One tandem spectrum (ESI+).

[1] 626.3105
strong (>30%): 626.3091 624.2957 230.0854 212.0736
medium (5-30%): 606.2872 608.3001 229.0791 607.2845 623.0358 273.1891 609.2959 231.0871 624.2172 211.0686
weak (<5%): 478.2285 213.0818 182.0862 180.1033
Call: Best formula C31H40FN7O6 as [M+H]+; not identified further. Observed at 4.3 min.
Annotated peaks: 180.1033 C7H15FNO3+ | 478.2285 C27H32N3O5+ (C4H9FN4O lost) | 608.3001 C31H39FN7O5+ (H2O lost) | 626.3091 C31H41FN7O6+ precursor

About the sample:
Organism or sample type: Homo sapiens
MS platform: maXis
Study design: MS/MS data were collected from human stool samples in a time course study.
Material: stool
Method: maXis instrument, MS/MS
Title: Human Stool Study from Human Stool
Repository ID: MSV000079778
